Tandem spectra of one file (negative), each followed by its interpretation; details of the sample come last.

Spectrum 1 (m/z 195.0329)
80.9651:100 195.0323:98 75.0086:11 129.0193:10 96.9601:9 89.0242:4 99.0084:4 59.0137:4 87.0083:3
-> Ion C6H11O5S-, likely [M-H]- of C6H12O5S; structure open. (p = 0.99). tR 1.1 min. Collision energy 30.
Peak assignments: 75.0086: C2H3O3- (loss of C4H8O2S); 80.9651: HO3S- (loss of C6H10O2); 89.0242: C3H5O3- (loss of C3H6O2S); 96.9601: HO4S- (loss of C6H10O); 129.0193: C5H5O4- (loss of CH6OS); 195.0323: C6H11O5S- (precursor)

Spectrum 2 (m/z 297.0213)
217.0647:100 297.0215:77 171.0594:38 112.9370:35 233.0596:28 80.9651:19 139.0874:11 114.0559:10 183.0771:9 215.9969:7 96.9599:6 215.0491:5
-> Ion C8H13N2O6S2-, likely [M-H]- of C8H14N2O6S2; structure open. Likely class: Carboxylic acids and derivatives. (p = 1.00). tR 1.1 min. Collision energy 30.
Structure candidates for C8H14N2O6S2 [M-H]-, most likely first: NC(CSS(=O)(=O)O)C(=O)N1CCCC1C(=O)O (in silico) 22%; none of these 78%
Peak assignments: 80.9651: HO3S-; 96.9599: HO4S-; 112.9370: HO3S2- (loss of C8H12N2O3); 114.0559: C5H8NO2- (loss of C3H5NO4S2); 139.0874: C7H11N2O- (loss of CH2O5S2); 171.0594: C7H11N2OS- (loss of CH2O5S); 183.0771: C8H11N2O3- (loss of H2O3S2); 215.0491: C8H11N2O3S- (loss of H2O3S); 215.9969: C7H6NO5S- (loss of CH7NOS); 217.0647: C8H13N2O3S- (loss of SO3); 233.0596: C8H13N2O4S- (loss of O2S); 297.0215: C8H13N2O6S2- (precursor)

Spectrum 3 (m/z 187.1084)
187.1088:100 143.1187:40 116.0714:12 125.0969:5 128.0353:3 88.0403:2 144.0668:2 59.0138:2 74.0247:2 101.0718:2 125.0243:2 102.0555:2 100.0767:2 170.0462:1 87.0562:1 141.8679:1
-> Ion C8H15N2O3-, likely [M-H]- of C8H16N2O3; structure open. Likely class: Carboxylic acids and derivatives. (p = 0.98). tR 1.1 min. Collision energy 30.
Structure candidates for C8H16N2O3 [M-H]-, most likely first: Ala-Val, CC(N)C(=O)NC(C(=O)O)C(C)C 37%; none of these 63%
Peak assignments: 59.0138: C2H3O2- (loss of C6H12N2O); 74.0247: C2H4NO2- (loss of C6H11NO); 88.0403: C3H6NO2- (loss of C5H9NO); 101.0718: C4H9N2O- (loss of C4H6O2); 102.0555: C4H8NO2- (loss of C4H7NO); 116.0714: C5H10NO2- (loss of C3H5NO); 128.0353: C5H6NO3- (loss of C3H9N); 143.1187: C7H15N2O- (loss of CO2); 144.0668: C6H10NO3- (loss of C2H5N); 187.1088: C8H15N2O3- (precursor)

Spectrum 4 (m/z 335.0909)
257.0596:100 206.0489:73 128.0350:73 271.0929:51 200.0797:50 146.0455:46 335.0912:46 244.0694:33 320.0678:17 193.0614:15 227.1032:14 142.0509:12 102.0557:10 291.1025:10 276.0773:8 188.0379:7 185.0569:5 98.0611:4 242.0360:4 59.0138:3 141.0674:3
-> Ion C12H19N2O7S-, likely [M-H]- of C12H20N2O7S; structure open. (p = 1.00). tR 1.1 min. Collision energy 30.
Structure candidates for C12H20N2O7S [M-H]-, most likely first: CC(=O)NC(CCS(C)=O)C(=O)NC(CCC(=O)O)C(=O)O (in silico) 18%; none of these 82%
Peak assignments: 98.0611: C5H8NO-; 102.0557: C4H8NO2-; 128.0350: C5H6NO3-; 142.0509: C6H8NO3- (loss of C6H11NO4S); 146.0455: C5H8NO4- (loss of C7H11NO3S); 185.0569: C7H9N2O4- (loss of C5H10O3S); 188.0379: C7H10NO3S- (loss of C5H9NO4); 193.0614: C9H9N2O3- (loss of C3H10O4S); 200.0797: C8H12N2O4-•; 206.0489: C7H12NO4S- (loss of C5H7NO3); 227.1032: C10H15N2O4- (loss of C2H4O3S); 244.0694: C9H12N2O6-•; 257.0596: C10H13N2O4S- (loss of C2H6O3); 271.0929: C11H15N2O6- (loss of CH4OS); 320.0678: C11H16N2O7S-•; 335.0912: C12H19N2O7S- (precursor)

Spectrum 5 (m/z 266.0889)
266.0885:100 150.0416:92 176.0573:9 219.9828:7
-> Composition C10H12N5O4-; not identified further. Likely class: Purine nucleosides. (p = 1.00). tR 1.1 min. Collision energy 30.
Peak assignments: 150.0416: C5H4N5O- (loss of C5H8O3); 176.0573: C7H6N5O- (loss of C3H6O3); 266.0885: C10H12N5O4- (precursor)

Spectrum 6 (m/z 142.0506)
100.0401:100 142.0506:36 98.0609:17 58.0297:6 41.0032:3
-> Ion C6H8NO3-, likely [M-H]- of C6H9NO3; structure open. Likely class: Carboxylic acids and derivatives. (p = 0.99). tR 1.1 min. Collision energy 30.
Structure candidates for C6H9NO3 [M-H]-, most likely first: 1-acetylazetidine-2-carboxylic acid, CC(=O)N1CCC1C(=O)O 18%; 1-acetamidocyclopropane-1-carboxylic acid, CC(=O)NC1(C(=O)O)CC1 6%; 2-acetamidobut-2-enoic acid, CC=C(NC(C)=O)C(=O)O 4%; none of these 72%
Peak assignments: 58.0297: C2H4NO- (loss of C4H4O2); 98.0609: C5H8NO- (loss of CO2); 100.0401: C4H6NO2- (loss of C2H2O); 142.0506: C6H8NO3- (precursor)

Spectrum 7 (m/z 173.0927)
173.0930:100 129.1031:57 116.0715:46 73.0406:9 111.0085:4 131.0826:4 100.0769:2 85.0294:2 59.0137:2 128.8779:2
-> Composition C7H13N2O3-; not identified further. Likely class: Carboxylic acids and derivatives. Possibly formed in the source. (p = 1.00). tR 1.1 min. Collision energy 30.
Peak assignments: 73.0406: C2H5N2O- (loss of C5H8O2); 100.0769: C5H10NO- (loss of C2H3NO2); 116.0715: C5H10NO2- (loss of C2H3NO); 129.1031: C6H13N2O- (loss of CO2); 131.0826: C5H11N2O2- (loss of C2H2O); 173.0930: C7H13N2O3- (precursor)

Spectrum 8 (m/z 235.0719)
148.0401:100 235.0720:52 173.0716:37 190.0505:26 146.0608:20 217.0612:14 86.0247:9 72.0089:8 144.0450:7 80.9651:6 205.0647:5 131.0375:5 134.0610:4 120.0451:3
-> Composition C11H11N2O4-; not identified further. (p = 1.00). tR 1.1 min. Collision energy 30.
Peak assignments: 72.0089: C2H2NO2- (loss of C9H9NO2); 86.0247: C3H4NO2- (loss of C8H7NO2); 144.0450: C9H6NO- (loss of C2H5NO3); 146.0608: C9H8NO- (loss of C2H3NO3); 148.0401: C8H6NO2- (loss of C3H5NO2); 173.0716: C10H9N2O- (loss of CH2O3); 190.0505: C10H8NO3- (loss of CH3NO); 217.0612: C11H9N2O3- (loss of H2O); 235.0720: C11H11N2O4- (precursor)

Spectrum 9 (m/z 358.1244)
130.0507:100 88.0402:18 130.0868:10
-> Tentative composition C14H20N3O8-. Another ion of the same compound would help confirm this. (p = 0.88). tR 1.1 min. Collision energy 30.
Peak assignments: 88.0402: C3H6NO2-; 130.0507: C5H8NO3-; 130.0868: C6H12NO2-

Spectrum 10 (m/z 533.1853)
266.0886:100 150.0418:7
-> Composition C20H25N10O8-; not identified further. Likely class: Purine nucleosides. (p = 0.98). tR 1.1 min. Collision energy 30.
Peak assignments: 150.0418: C5H4N5O-; 266.0886: C10H12N5O4-

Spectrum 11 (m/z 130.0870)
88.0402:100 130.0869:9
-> Composition C6H12NO2-; not identified further. Possibly formed in the source. (p = 0.99). tR 1.1 min. Collision energy 30.
Peak assignments: 88.0402: C3H6NO2- (loss of C3H6); 130.0869: C6H12NO2- (precursor)

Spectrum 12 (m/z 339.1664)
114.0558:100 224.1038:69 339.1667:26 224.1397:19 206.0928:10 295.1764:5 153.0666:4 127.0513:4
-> Composition C15H23N4O5-; not identified further. Likely class: Polypeptides. (p = 1.00). tR 1.1 min. Collision energy 30.
Peak assignments: 114.0558: C5H8NO2-; 206.0928: C10H12N3O2- (loss of C5H11NO3); 224.1038: C10H14N3O3- (loss of C5H9NO2); 224.1397: C11H18N3O2- (loss of C4H5NO3); 295.1764: C14H23N4O3- (loss of CO2); 339.1667: C15H23N4O5- (precursor)

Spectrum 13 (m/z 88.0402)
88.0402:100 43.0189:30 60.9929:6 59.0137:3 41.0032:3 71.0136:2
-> Composition C3H6NO2-; not identified further. (p = 1.00). tR 1.1 min. Collision energy 30.
Peak assignments: 41.0032: C2HO- (loss of CH5NO); 43.0189: C2H3O- (loss of CH3NO); 59.0137: C2H3O2- (loss of CH3N); 71.0136: C3H3O2- (loss of NH3); 88.0402: C3H6NO2- (precursor)

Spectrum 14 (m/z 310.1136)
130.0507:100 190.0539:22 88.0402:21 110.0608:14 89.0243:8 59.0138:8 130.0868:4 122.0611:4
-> Composition C11H20NO9-; not identified further. Another ion of the same compound would help confirm this. (p = 0.91). tR 1.1 min. Collision energy 30.
Peak assignments: 59.0138: C2H3O2-; 88.0402: C3H6NO2-; 89.0243: C3H5O3-; 110.0608: C6H8NO-; 130.0507: C5H8NO3- (loss of C6H12O6)

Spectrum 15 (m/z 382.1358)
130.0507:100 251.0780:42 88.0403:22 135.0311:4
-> Level 4: C15H21N5O7 | [M-H]-. tR 1.1 min. Collision energy 30.
Peak assignments: 88.0403: C3H6NO2-; 130.0507: C5H8NO3-; 251.0780: C10H11N4O4- (loss of C5H9NO3)

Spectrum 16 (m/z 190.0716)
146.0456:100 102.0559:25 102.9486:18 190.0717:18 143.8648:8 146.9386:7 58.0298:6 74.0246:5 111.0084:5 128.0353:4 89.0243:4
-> Composition C7H12NO5-; not identified further. Likely class: Carboxylic acids and derivatives. (p = 1.00). tR 1.1 min. Collision energy 30.
Peak assignments: 58.0298: C2H4NO- (loss of C5H8O4); 74.0246: C2H4NO2- (loss of C5H8O3); 102.0559: C4H8NO2- (loss of C3H4O3); 111.0084: C5H3O3- (loss of C2H9NO2); 128.0353: C5H6NO3- (loss of C2H6O2); 146.0456: C5H8NO4- (loss of C2H4O); 190.0717: C7H12NO5- (precursor)

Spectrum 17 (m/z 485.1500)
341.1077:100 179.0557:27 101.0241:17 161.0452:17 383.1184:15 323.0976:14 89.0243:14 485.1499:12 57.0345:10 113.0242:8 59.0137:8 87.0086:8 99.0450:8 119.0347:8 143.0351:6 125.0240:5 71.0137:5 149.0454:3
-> Composition C18H29O15-; not identified further. (p = 1.00). tR 1.1 min. Collision energy 30.
Peak assignments: 57.0345: C3H5O-; 59.0137: C2H3O2-; 71.0137: C3H3O2-; 87.0086: C3H3O3-; 89.0243: C3H5O3-; 99.0450: C5H7O2-; 101.0241: C4H5O3-; 113.0242: C5H5O3-; 119.0347: C4H7O4-; 125.0240: C6H5O3-; 143.0351: C6H7O4-; 161.0452: C6H9O5-; 179.0557: C6H11O6-; 323.0976: C12H19O10- (loss of C6H10O5); 341.1077: C12H21O11- (loss of C6H8O4); 383.1184: C14H23O12- (loss of C4H6O3); 485.1499: C18H29O15- (precursor)

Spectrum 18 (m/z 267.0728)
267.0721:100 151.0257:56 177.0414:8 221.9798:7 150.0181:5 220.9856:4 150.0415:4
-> Ion C10H11N4O5-, likely [M-H]- of C10H12N4O5; structure open. Likely class: Purine nucleosides. (p = 0.98). tR 1.1 min. Collision energy 30.
Structure candidates for C10H12N4O5 [M-H]-, most likely first: O=c1[nH]c(=O)c2ncn(C3CC(O)C(CO)O3)c2[nH]1 14%; xanthosine, O=c1nc(O)c2c(ncn2C2CC(O)C(CO)O2)[nH]1 11%; O=c1[nH]c2ncn(C3CC(O)C(CO)O3)c(=O)c2[nH]1 4%; none of these 71%
Peak assignments: 151.0257: C5H3N4O2- (loss of C5H8O3); 177.0414: C7H5N4O2- (loss of C3H6O3); 267.0721: C10H11N4O5- (precursor)

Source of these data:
Sample origin: Mus musculus
Mass spectrometer: Thermo Orbitrap Exploris 120
Study design: Young mice were gavaged with sodium fluoride at low or high dose or with saline for 8 weeks to test how fluoride affects the intestinal barrier and gut microbiota. Ileal contents were profiled by untargeted metabolomics to link metabolite changes to barrier and cytoskeleton effects.
Material: ileal contents
Strain: C57BL/6J
Time: 8 weeks
Dose: 24 mg/kg
Extract: 80% methanol-water
Treatment: sodium fluoride (gavage)
Data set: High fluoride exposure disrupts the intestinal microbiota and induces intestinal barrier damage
